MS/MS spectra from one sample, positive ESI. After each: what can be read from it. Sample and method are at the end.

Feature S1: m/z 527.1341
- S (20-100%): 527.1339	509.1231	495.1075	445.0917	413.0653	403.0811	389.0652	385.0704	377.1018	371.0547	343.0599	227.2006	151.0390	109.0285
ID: C30H23O9+; most likely C30H22O9 as [M+H]+. No structure assigned. RT = 7.0 min

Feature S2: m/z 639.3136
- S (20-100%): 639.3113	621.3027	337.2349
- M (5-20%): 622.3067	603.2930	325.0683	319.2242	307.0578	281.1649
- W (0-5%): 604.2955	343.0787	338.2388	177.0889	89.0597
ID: Peaks explained: 621.3027 C34H46NaO9+, 337.2349 C18H34NaO4+, 325.0683 C16H14NaO6+. C34H48NaO10+; most likely C34H48O10 as [M+Na]+. No structure assigned. Likely class: Benzene and substituted derivatives. RT = 7.0 min.
Ranked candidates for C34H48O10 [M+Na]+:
- CCCCCC(O)C(O)CC=CCCCCCCCC(=O)OCc1cc(OC)cc(O)c1Oc1cc(C)cc(O)c1C(=O)O (in silico), p=0.09
- CCCCCC=CCC(O)C(O)CCCCCCCC(=O)OCc1cc(OC)cc(O)c1Oc1cc(C)cc(O)c1C(=O)O (in silico), p=0.03
- other, p=0.88

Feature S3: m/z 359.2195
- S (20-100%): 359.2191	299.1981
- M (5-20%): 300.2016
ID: C20H32NaO4+; most likely C20H32O4 as [M+Na]+. No structure assigned. RT = 7.1 min.
Ranked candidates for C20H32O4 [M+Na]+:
- 8-acetyloxyoctadeca-9,12,15-trienoic acid, CCC=CCC=CCC=CC(CCCCCCC(=O)O)OC(C)=O, p=0.16
- CC(=O)OC1(C)CCC2C3CCC(CC(=O)O)C(C)C3CCC21C, p=0.08
- 9-acetyloxyoctadeca-10,12,15-trienoic acid, CCC=CCC=CC=CC(CCCCCCCC(=O)O)OC(C)=O, p=0.08
- CC(=O)OC1CC(C)C2(CCCC(=O)O2)C2(C)CCCC(C)(C)C12, p=0.04
- other, p=0.64

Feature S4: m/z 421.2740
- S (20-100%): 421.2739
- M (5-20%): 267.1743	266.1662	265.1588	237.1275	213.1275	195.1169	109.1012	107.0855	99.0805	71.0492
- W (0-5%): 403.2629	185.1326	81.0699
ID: Fragment formulas: 267.1743 C19H23O+, 213.1275 C15H17O+, 195.1169 C15H15+. Tentative composition C28H37O3+. Likely class: Steroids and steroid derivatives. RT = 7.1 min

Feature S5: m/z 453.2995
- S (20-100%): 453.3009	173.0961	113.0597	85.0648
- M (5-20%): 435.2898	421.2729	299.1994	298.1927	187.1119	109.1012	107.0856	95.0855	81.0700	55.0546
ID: Tentative composition C29H41O4+. RT = 7.1 min

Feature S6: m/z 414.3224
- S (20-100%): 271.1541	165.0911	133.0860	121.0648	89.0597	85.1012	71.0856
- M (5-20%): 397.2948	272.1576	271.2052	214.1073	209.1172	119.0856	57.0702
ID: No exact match. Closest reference: MG 18:3 ([M+NH4]+ 370.2952), shifted by +44.0262 (+C2H4O). That gives C23H40O5 ([M+NH4]+). Treat the relationship as a lead only. RT = 7.1 min

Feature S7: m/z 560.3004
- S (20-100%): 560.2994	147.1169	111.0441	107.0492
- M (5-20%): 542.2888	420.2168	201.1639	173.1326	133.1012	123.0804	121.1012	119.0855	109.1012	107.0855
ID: Tentative composition C34H42NO6+. RT = 7.2 min

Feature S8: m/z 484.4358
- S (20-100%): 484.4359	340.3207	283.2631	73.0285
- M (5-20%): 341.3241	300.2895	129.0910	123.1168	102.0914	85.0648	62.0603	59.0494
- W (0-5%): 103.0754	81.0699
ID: Peaks explained: 340.3207 C21H42NO2+, 283.2631 C18H35O2+. Tentative composition C29H58NO4+. RT = 7.2 min

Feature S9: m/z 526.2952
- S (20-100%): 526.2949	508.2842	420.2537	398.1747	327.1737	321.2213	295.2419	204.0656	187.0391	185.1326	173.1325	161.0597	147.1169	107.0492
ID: Fragment formulas: 185.1326 C14H17+, 147.1169 C11H15+. The ion is C34H40NO4+. RT = 7.3 min

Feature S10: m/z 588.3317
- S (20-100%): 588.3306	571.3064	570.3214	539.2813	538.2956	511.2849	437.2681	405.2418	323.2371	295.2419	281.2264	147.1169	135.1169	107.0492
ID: Peaks explained: 571.3064 C36H43O6+, 538.2956 C35H40NO4+, 295.2419 C22H31+, 281.2264 C21H29+, 135.1169 C10H15+, 107.0492 C7H7O+. The ion is C36H46NO6+. RT = 7.4 min

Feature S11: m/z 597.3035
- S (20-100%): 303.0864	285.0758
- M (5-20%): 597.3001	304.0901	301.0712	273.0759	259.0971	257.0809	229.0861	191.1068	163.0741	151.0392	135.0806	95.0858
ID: The ion is C34H45O9+. RT = 7.4 min

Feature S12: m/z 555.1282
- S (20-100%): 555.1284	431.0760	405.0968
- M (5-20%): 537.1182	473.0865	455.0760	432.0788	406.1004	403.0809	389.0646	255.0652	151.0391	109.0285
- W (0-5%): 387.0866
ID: C31H23O10+; most likely C31H22O10 as [M+H]+. No structure assigned. RT = 7.4 min

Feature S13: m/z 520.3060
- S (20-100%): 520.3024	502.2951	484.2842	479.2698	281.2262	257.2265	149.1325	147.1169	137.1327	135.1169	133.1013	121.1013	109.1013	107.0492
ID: The ion is C32H42NO5+. RT = 7.7 min

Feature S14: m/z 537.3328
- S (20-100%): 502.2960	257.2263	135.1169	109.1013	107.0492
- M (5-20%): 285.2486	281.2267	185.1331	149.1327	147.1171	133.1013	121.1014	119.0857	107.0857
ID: The ion is C32H45N2O5+. This ion alone may not settle the call. RT = 7.7 min

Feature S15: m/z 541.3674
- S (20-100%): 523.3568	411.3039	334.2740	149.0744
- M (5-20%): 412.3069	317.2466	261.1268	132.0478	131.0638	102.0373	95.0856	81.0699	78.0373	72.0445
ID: C29H53N2O5S+; most likely C29H52N2O5S as [M+H]+. No structure assigned. Likely class: Fatty Acyls. RT = 7.8 min.
Ranked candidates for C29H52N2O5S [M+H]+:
- CCCCCC=CCC=CCCCCCCCC(=O)SCCNC(=O)CCNC(=O)C(O)C(C)(C)CO (in silico), p=0.21
- other, p=0.79

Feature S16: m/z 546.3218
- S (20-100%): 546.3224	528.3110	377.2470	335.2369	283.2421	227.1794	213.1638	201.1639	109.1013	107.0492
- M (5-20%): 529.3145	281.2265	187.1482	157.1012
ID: Assigned ions: 528.3110 C34H42NO4+, 283.2421 C21H31+, 227.1794 C17H23+, 201.1639 C15H21+, 109.1013 C8H13+, 107.0492 C7H7O+. The ion is C34H44NO5+. RT = 8.0 min

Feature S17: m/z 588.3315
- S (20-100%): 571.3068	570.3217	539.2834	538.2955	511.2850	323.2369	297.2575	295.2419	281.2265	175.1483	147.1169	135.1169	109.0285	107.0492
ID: The ion is C36H46NO6+. RT = 8.1 min

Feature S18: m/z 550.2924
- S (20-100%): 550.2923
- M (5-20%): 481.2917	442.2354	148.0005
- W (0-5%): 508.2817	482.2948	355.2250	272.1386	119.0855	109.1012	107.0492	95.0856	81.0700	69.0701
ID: The ion is C34H41NNaO4+. This ion alone may not settle the call. RT = 8.1 min

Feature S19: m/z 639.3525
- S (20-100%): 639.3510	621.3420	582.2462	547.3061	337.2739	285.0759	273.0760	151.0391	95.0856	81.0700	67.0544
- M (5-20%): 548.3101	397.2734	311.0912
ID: Main product ions: 285.0759 C16H13O5+, 273.0760 C15H13O5+. Tentative composition C37H51O9+. RT = 8.3 min

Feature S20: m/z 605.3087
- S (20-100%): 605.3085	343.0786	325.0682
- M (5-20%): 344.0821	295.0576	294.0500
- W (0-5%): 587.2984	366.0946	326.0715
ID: C34H46NaO8+; most likely C34H46O8 as [M+Na]+. No structure assigned. Likely class: Benzene and substituted derivatives. RT = 8.3 min.
Ranked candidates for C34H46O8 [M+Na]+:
- CCCCCC=CCC=CCCCCCCCC(=O)OCc1cc(OC)cc(O)c1Oc1cc(C)cc(O)c1C(=O)O (in silico), p=0.14
- other, p=0.86

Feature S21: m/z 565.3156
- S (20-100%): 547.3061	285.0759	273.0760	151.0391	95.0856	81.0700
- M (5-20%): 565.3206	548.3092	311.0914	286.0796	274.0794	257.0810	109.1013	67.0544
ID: Fragments: 547.3061 C34H43O6+, 285.0759 C16H13O5+, 273.0760 C15H13O5+. The ion is C34H45O7+. RT = 8.3 min

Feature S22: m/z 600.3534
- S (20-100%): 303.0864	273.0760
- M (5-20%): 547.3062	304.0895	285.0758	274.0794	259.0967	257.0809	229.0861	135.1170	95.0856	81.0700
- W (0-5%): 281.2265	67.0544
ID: Fragments: 303.0864 C16H15O6+, 285.0758 C16H13O5+, 273.0760 C15H13O5+, 259.0967 C15H15O4+, 229.0861 C14H13O3+, 81.0700 C6H9+. The ion is C34H50NO8+. RT = 8.3 min

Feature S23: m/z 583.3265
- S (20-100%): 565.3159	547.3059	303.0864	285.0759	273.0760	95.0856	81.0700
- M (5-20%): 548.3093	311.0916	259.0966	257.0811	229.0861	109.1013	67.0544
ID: Fragments: 303.0864 C16H15O6+, 273.0760 C15H13O5+. The ion is C34H47O8+. RT = 8.3 min

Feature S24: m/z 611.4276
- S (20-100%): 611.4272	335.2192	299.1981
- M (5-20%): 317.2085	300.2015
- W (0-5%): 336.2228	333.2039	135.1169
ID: The ion is C36H60NaO6+. This ion alone may not settle the call. RT = 8.4 min

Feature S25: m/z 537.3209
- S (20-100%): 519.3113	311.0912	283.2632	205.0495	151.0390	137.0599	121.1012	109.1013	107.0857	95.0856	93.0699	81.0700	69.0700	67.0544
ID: Fragments: 283.2632 C18H35O2+, 137.0599 C8H9O2+, 95.0856 C7H11+, 81.0700 C6H9+. Tentative composition C33H45O6+. RT = 8.4 min

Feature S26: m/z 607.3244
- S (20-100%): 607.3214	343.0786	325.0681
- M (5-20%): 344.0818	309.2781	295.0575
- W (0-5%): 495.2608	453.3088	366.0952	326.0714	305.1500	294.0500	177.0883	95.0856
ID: The ion is C34H48NaO8+. RT = 8.7 min

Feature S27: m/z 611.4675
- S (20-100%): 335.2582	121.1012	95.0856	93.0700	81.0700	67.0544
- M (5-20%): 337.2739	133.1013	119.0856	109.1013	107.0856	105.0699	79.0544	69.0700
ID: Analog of DG 36:6; mass difference -2.0157, -H2. That gives C39H62O5 ([M+H]+). Most simply two fewer hydrogens (one more ring or double bond), position undetermined. Treat the relationship as a lead only. RT = 8.9 min

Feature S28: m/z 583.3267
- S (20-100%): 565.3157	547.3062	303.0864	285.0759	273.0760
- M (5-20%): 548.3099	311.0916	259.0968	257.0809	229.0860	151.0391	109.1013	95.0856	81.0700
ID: The ion is C34H47O8+. RT = 9.0 min

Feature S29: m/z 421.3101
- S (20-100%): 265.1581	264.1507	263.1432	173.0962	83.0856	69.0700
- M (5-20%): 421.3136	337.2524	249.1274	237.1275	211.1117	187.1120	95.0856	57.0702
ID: Tentative composition C29H41O2+. RT = 9.0 min

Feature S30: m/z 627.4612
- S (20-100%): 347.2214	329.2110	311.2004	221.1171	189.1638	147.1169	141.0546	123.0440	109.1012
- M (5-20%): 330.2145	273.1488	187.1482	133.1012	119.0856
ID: Tentative composition C39H63O6+. RT = 9.5 min

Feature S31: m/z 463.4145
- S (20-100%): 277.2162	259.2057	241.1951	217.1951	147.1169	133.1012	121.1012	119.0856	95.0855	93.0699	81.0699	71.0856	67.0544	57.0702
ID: Tentative composition C30H55O3+. RT = 9.5 min

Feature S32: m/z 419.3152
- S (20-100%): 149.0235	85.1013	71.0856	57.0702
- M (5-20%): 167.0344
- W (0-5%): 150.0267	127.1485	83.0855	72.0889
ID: The ion is C26H43O4+. Likely class: Benzene and substituted derivatives. RT = 9.6 min

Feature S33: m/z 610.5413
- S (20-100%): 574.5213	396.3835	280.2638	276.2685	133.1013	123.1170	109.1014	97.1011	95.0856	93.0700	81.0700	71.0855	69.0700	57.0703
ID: Fragments: 280.2638 C18H34NO+, 276.2685 C19H34N+, 109.1014 C8H13+, 95.0856 C7H11+, 81.0700 C6H9+, 57.0703 C4H9+. The ion is C37H72NO5+. RT = 9.7 min

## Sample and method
Organism: Alternaria
MS platform: Q Exactive
Run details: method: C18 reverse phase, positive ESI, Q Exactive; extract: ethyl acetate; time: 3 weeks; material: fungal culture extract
Data set: Chemical and Genetic Fungal Diversity
Accession: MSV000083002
